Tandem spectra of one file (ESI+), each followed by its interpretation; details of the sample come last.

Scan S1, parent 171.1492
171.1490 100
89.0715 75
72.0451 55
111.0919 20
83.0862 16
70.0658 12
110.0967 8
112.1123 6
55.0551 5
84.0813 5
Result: Likely formula C9H18N2O ([M+H]+, ion C9H19N2O+). Confidence 0.92. It comes off at 1227 s.
Assigned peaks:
  171.1490 precursor
  112.1123 C7H14N+ (C2H5NO lost)
  111.0919 C6H11N2+ (C3H8O lost)
  110.0967 C7H12N+ (C2H7NO lost)
  89.0715 C3H9N2O+ (C6H10 lost)
  84.0813 C5H10N+ (C4H9NO lost)
  83.0862 C6H11+ (C3H8N2O lost)
  72.0451 C3H6NO+ (C6H13N lost)
  70.0658 C4H8N+
  55.0551 C4H7+
Chance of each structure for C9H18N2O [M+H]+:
  3-Cyclohexyl-1,1-dimethylurea, CN(C)C(=O)NC1CCCCC1: 0.28
  none of these: 0.72

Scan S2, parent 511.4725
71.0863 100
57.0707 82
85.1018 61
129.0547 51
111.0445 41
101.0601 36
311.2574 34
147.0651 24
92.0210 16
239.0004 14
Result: Composition C32H63O4+; not identified further. Confidence 0.99. It comes off at 1228 s.
Assigned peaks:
  147.0651 C6H11O4+
  129.0547 C6H9O3+
  111.0445 C6H7O2+
  101.0601 C5H9O2+
  85.1018 C6H13+
  71.0863 C5H11+
  57.0707 C4H9+

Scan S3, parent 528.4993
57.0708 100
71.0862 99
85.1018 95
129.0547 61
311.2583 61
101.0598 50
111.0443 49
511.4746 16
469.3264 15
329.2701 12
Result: Likely formula C32H62O4 ([M+NH4]+, ion C32H66NO4+). Class: Fatty Acyls. Confidence 0.98. It comes off at 1229 s.
Assigned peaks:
  511.4746 C32H63O4+ (NH3 lost)
  329.2701 C19H37O4+
  129.0547 C6H9O3+
  111.0443 C6H7O2+
  101.0598 C5H9O2+
  85.1018 C6H13+
  71.0862 C5H11+
  57.0708 C4H9+
Chance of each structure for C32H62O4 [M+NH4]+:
  bis(11-methyldodecyl) hexanedioate, CC(C)CCCCCCCCCCOC(=O)CCCCC(=O)OCCCCCCCCCCC(C)C: 0.23
  ditridecyl hexanedioate, CCCCCCCCCCCCCOC(=O)CCCCC(=O)OCCCCCCCCCCCCC: 0.06
  bis(3-butylnonyl) hexanedioate, CCCCCCC(CCCC)CCOC(=O)CCCCC(=O)OCCC(CCCC)CCCCCC: 0.05
  none of these: 0.66

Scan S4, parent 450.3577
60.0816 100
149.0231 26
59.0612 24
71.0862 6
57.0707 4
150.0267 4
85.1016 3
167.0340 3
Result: Composition C27H48NO4+; not identified further. Another ion of the same compound would help confirm this. Confidence 0.91. It comes off at 1230 s.
Assigned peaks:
  149.0231 C8H5O3+
  71.0862 C5H11+
  57.0707 C4H9+

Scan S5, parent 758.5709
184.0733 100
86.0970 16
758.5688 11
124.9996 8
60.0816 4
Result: Lipid: PC 34:2 (C42H80NO8P, [M+H]+). It comes off at 1232 s.
Assigned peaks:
  758.5688 precursor
  184.0733 C5H15NO4P+
  124.9996 C2H6O4P+
  86.0970 C5H12N+
  60.0816 C3H10N+

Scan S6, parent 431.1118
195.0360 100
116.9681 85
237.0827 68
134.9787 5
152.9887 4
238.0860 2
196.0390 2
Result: Not annotated. It comes off at 1233 s.

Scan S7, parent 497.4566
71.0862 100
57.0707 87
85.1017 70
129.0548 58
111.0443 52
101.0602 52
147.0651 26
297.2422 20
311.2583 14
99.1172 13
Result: Composition C31H61O4+; not identified further. Confidence 0.99. It comes off at 1233 s.
Assigned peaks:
  311.2583 C19H35O3+
  147.0651 C6H11O4+
  129.0548 C6H9O3+
  111.0443 C6H7O2+
  101.0602 C5H9O2+
  99.1172 C7H15+
  85.1017 C6H13+
  71.0862 C5H11+
  57.0707 C4H9+

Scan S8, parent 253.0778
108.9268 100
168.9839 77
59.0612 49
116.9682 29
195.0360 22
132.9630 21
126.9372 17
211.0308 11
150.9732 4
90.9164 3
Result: Unknown. It comes off at 1234 s.

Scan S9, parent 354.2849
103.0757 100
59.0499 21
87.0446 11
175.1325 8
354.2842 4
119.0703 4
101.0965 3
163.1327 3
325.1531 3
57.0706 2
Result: Likely formula C17H36O6 ([M+NH4]+, ion C17H40NO6+). Class: Organooxygen compounds. Confidence 0.95. It comes off at 1234 s.
Assigned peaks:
  354.2842 precursor
  175.1325 C9H19O3+
  119.0703 C5H11O3+
  103.0757 C5H11O2+
  87.0446 C4H7O2+
  59.0499 C3H7O+
Chance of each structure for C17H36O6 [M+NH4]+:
  CCCCOCCOCCOCOCCOCCOCCCC: 0.42
  none of these: 0.58

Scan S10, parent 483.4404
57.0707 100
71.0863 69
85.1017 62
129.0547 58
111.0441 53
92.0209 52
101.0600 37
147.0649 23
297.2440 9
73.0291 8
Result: Likely formula C30H58O4 ([M+H]+, ion C30H59O4+). Class: Fatty Acyls. Confidence 0.96. It comes off at 1236 s.
Assigned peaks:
  297.2440 C18H33O3+
  147.0649 C6H11O4+
  129.0547 C6H9O3+
  111.0441 C6H7O2+
  101.0600 C5H9O2+
  85.1017 C6H13+
  73.0291 C3H5O2+
  71.0863 C5H11+
  57.0707 C4H9+
Chance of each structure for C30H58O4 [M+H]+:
  bis(10-methylundecyl) hexanedioate, CC(C)CCCCCCCCCOC(=O)CCCCC(=O)OCCCCCCCCCC(C)C: 0.24
  didodecyl hexanedioate, CCCCCCCCCCCCOC(=O)CCCCC(=O)OCCCCCCCCCCCC: 0.09
  bis(2-ethyldecyl) hexanedioate, CCCCCCCCC(CC)COC(=O)CCCCC(=O)OCC(CC)CCCCCCCC: 0.05
  bis(2-butyloctyl) hexanedioate, CCCCCCC(CCCC)COC(=O)CCCCC(=O)OCC(CCCC)CCCCCC: 0.04
  none of these: 0.58

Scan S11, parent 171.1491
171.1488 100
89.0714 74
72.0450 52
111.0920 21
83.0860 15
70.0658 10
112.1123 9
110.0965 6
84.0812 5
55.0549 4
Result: Likely formula C9H18N2O ([M+H]+, ion C9H19N2O+). Confidence 0.92. It comes off at 1237 s.
Assigned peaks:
  171.1488 precursor
  112.1123 C7H14N+ (C2H5NO lost)
  111.0920 C6H11N2+ (C3H8O lost)
  110.0965 C7H12N+ (C2H7NO lost)
  89.0714 C3H9N2O+ (C6H10 lost)
  84.0812 C5H10N+ (C4H9NO lost)
  83.0860 C6H11+ (C3H8N2O lost)
  72.0450 C3H6NO+ (C6H13N lost)
  70.0658 C4H8N+
  55.0549 C4H7+
Chance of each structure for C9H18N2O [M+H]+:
  3-Cyclohexyl-1,1-dimethylurea, CN(C)C(=O)NC1CCCCC1: 0.28
  none of these: 0.72

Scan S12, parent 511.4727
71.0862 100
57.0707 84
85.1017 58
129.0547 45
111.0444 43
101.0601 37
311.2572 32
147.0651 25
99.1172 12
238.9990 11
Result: Composition C32H63O4+; not identified further. Class: Fatty Acyls. Confidence 0.99. It comes off at 1237 s.
Assigned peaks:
  147.0651 C6H11O4+
  129.0547 C6H9O3+
  111.0444 C6H7O2+
  101.0601 C5H9O2+
  99.1172 C7H15+
  85.1017 C6H13+
  71.0862 C5H11+
  57.0707 C4H9+

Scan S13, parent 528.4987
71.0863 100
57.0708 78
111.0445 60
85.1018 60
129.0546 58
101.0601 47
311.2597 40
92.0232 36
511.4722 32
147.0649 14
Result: Likely formula C32H62O4 ([M+NH4]+, ion C32H66NO4+). Class: Fatty Acyls. Confidence 0.97. It comes off at 1238 s.
Assigned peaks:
  511.4722 C32H63O4+ (NH3 lost)
  147.0649 C6H11O4+
  129.0546 C6H9O3+
  111.0445 C6H7O2+
  101.0601 C5H9O2+
  85.1018 C6H13+
  71.0863 C5H11+
  57.0708 C4H9+
Chance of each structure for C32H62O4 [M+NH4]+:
  bis(11-methyldodecyl) hexanedioate, CC(C)CCCCCCCCCCOC(=O)CCCCC(=O)OCCCCCCCCCCC(C)C: 0.23
  ditridecyl hexanedioate, CCCCCCCCCCCCCOC(=O)CCCCC(=O)OCCCCCCCCCCCCC: 0.06
  bis(3-butylnonyl) hexanedioate, CCCCCCC(CCCC)CCOC(=O)CCCCC(=O)OCCC(CCCC)CCCCCC: 0.05
  none of these: 0.66

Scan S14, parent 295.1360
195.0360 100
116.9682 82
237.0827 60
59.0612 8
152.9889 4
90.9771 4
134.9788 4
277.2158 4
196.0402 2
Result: No annotation. It comes off at 1240 s.

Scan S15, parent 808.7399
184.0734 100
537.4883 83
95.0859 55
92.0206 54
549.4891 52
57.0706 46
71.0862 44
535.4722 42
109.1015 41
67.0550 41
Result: Formula only (level 4): ion C50H98NO6+; adduct uncertain. It comes off at 1240 s.
Assigned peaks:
  549.4891 C35H65O4+
  537.4883 C34H65O4+
  535.4722 C34H63O4+
  184.0734 C9H12O4+•
  109.1015 C8H13+
  95.0859 C7H11+
  71.0862 C5H11+
  67.0550 C5H7+
  57.0706 C4H9+

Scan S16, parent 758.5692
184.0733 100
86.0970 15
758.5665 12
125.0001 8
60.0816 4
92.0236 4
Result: Lipid: PC 34:2 (C42H80NO8P, [M+H]+). It comes off at 1241 s.
Assigned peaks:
  758.5665 precursor
  184.0733 C5H15NO4P+
  125.0001 C2H6O4P+
  86.0970 C5H12N+
  60.0816 C3H10N+

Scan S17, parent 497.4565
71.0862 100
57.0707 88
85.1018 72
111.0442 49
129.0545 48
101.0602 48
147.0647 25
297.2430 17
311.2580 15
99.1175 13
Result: Composition C31H61O4+; not identified further. Confidence 0.99. It comes off at 1244 s.
Assigned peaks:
  311.2580 C19H35O3+
  297.2430 C18H33O3+
  147.0647 C6H11O4+
  129.0545 C6H9O3+
  111.0442 C6H7O2+
  101.0602 C5H9O2+
  99.1175 C7H15+
  85.1018 C6H13+
  71.0862 C5H11+
  57.0707 C4H9+

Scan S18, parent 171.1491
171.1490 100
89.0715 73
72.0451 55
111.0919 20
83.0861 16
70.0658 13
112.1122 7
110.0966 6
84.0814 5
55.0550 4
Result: Likely formula C9H18N2O ([M+H]+, ion C9H19N2O+). Confidence 0.91. It comes off at 1245 s.
Assigned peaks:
  171.1490 precursor
  112.1122 C7H14N+ (C2H5NO lost)
  111.0919 C6H11N2+ (C3H8O lost)
  110.0966 C7H12N+ (C2H7NO lost)
  89.0715 C3H9N2O+ (C6H10 lost)
  84.0814 C5H10N+ (C4H9NO lost)
  83.0861 C6H11+ (C3H8N2O lost)
  72.0451 C3H6NO+ (C6H13N lost)
  70.0658 C4H8N+
  55.0550 C4H7+
Chance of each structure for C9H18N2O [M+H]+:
  3-Cyclohexyl-1,1-dimethylurea, CN(C)C(=O)NC1CCCCC1: 0.28
  none of these: 0.72

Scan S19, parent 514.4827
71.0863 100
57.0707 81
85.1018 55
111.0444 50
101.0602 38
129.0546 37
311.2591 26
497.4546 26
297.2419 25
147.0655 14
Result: Likely formula C31H60O4 ([M+NH4]+, ion C31H64NO4+). Class: Fatty Acyls. Confidence 0.97. It comes off at 1246 s.
Assigned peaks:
  147.0655 C6H11O4+
  129.0546 C6H9O3+
  111.0444 C6H7O2+
  101.0602 C5H9O2+
  85.1018 C6H13+
  71.0863 C5H11+
  57.0707 C4H9+
Chance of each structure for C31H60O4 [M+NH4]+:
  1-O-dodecyl 6-O-tridecyl hexanedioate, CCCCCCCCCCCCCOC(=O)CCCCC(=O)OCCCCCCCCCCCC: 0.11
  CC(C)CCCCCCCCCCOC(=O)CCCCC(=O)OCCCCCCCCCC(C)C (in silico): 0.04
  none of these: 0.85

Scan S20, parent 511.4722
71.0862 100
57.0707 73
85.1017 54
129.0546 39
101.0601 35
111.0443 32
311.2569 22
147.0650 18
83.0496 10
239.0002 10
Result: Composition C32H63O4+; not identified further. Class: Fatty Acyls. Confidence 0.99. It comes off at 1247 s.
Assigned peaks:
  147.0650 C6H11O4+
  129.0546 C6H9O3+
  111.0443 C6H7O2+
  101.0601 C5H9O2+
  85.1017 C6H13+
  83.0496 C5H7O+
  71.0862 C5H11+
  57.0707 C4H9+

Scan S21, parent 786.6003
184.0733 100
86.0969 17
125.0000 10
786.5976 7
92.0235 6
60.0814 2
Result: Level 3: PC 36:2 | C44H84NO8P | [M+H]+. Only the total of carbons and double bonds is known. It comes off at 1247 s.
Assigned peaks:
  786.5976 precursor
  184.0733 C5H15NO4P+
  125.0000 C2H6O4P+
  86.0969 C5H12N+

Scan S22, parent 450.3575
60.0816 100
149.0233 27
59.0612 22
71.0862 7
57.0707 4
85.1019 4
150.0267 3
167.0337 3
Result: Composition C27H48NO4+; not identified further. Another ion of the same compound would help confirm this. Confidence 0.93. It comes off at 1248 s.
Assigned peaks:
  149.0233 C8H5O3+
  71.0862 C5H11+

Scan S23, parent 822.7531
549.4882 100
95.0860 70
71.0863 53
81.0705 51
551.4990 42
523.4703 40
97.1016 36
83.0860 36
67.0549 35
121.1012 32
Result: Best ion formula, uncertain: C51H100NO6+. It comes off at 1249 s.
Assigned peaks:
  549.4882 C35H65O4+
  121.1012 C9H13+
  97.1016 C7H13+
  95.0860 C7H11+
  83.0860 C6H11+
  81.0705 C6H9+
  71.0863 C5H11+
  67.0549 C5H7+

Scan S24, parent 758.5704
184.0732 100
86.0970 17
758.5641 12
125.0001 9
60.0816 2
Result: PC 34:2, C42H80NO8P, [M+H]+; phosphatidylcholine by its class-specific fragments. Only the total of carbons and double bonds is known. It comes off at 1251 s.
Assigned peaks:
  758.5641 precursor
  184.0732 C5H15NO4P+
  125.0001 C2H6O4P+
  86.0970 C5H12N+

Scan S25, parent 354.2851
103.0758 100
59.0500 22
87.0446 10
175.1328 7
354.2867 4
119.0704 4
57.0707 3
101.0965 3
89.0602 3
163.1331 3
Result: Likely formula C17H36O6 ([M+NH4]+, ion C17H40NO6+). Class: Organooxygen compounds. Confidence 0.95. It comes off at 1253 s.
Assigned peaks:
  354.2867 precursor
  175.1328 C9H19O3+
  103.0758 C5H11O2+
  87.0446 C4H7O2+
  59.0500 C3H7O+
Chance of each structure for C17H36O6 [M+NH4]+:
  CCCCOCCOCCOCOCCOCCOCCCC: 0.42
  none of these: 0.58

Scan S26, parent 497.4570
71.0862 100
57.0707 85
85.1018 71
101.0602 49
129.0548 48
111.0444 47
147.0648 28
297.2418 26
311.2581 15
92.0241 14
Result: Composition C31H61O4+; not identified further. Confidence 0.99. It comes off at 1253 s.
Assigned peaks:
  311.2581 C19H35O3+
  147.0648 C6H11O4+
  129.0548 C6H9O3+
  111.0444 C6H7O2+
  101.0602 C5H9O2+
  85.1018 C6H13+
  71.0862 C5H11+
  57.0707 C4H9+

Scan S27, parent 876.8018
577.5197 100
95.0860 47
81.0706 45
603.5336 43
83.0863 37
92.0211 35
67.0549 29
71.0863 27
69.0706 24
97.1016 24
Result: triacylglycerol; TG 52:2; C55H102O6; [M+NH4]+. Sum composition; the individual chains are not resolved. It comes off at 1254 s.
Assigned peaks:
  577.5197 C37H69O4+
  97.1016 C7H13+
  95.0860 C7H11+
  83.0863 C6H11+
  81.0706 C6H9+
  71.0863 C5H11+
  69.0706 C5H9+
  67.0549 C5H7+

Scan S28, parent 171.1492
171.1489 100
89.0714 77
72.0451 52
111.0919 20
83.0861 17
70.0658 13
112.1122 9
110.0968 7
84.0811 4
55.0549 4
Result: Likely formula C9H18N2O ([M+H]+, ion C9H19N2O+). Confidence 0.92. It comes off at 1254 s.
Assigned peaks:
  171.1489 precursor
  112.1122 C7H14N+ (C2H5NO lost)
  111.0919 C6H11N2+ (C3H8O lost)
  110.0968 C7H12N+ (C2H7NO lost)
  89.0714 C3H9N2O+ (C6H10 lost)
  84.0811 C5H10N+ (C4H9NO lost)
  83.0861 C6H11+ (C3H8N2O lost)
  72.0451 C3H6NO+ (C6H13N lost)
  70.0658 C4H8N+
  55.0549 C4H7+
Chance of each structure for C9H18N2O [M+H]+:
  3-Cyclohexyl-1,1-dimethylurea, CN(C)C(=O)NC1CCCCC1: 0.28
  none of these: 0.72

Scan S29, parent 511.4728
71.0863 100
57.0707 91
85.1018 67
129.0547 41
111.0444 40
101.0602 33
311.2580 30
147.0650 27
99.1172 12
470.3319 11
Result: Composition C32H63O4+; not identified further. Class: Fatty Acyls. Confidence 0.99. It comes off at 1256 s.
Assigned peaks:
  311.2580 C19H35O3+
  147.0650 C6H11O4+
  129.0547 C6H9O3+
  111.0444 C6H7O2+
  101.0602 C5H9O2+
  99.1172 C7H15+
  85.1018 C6H13+
  71.0863 C5H11+
  57.0707 C4H9+

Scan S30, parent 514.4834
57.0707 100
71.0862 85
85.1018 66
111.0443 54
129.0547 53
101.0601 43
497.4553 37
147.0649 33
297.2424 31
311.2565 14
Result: Likely formula C31H60O4 ([M+NH4]+, ion C31H64NO4+). Class: Fatty Acyls. Confidence 0.98. It comes off at 1256 s.
Assigned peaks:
  147.0649 C6H11O4+
  129.0547 C6H9O3+
  111.0443 C6H7O2+
  101.0601 C5H9O2+
  85.1018 C6H13+
  71.0862 C5H11+
  57.0707 C4H9+
Chance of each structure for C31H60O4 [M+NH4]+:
  1-O-dodecyl 6-O-tridecyl hexanedioate, CCCCCCCCCCCCCOC(=O)CCCCC(=O)OCCCCCCCCCCCC: 0.11
  CC(C)CCCCCCCCCCOC(=O)CCCCC(=O)OCCCCCCCCCC(C)C (in silico): 0.04
  none of these: 0.85

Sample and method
Organism: Homo sapiens
Instrument: Q-Exactive MS
Study design: Lipidomic profiling of human samples from a type 2 diabetes mellitus study measured on a Q-Exactive mass spectrometer.
Data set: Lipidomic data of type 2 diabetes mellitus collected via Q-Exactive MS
Keywords: metabolomics
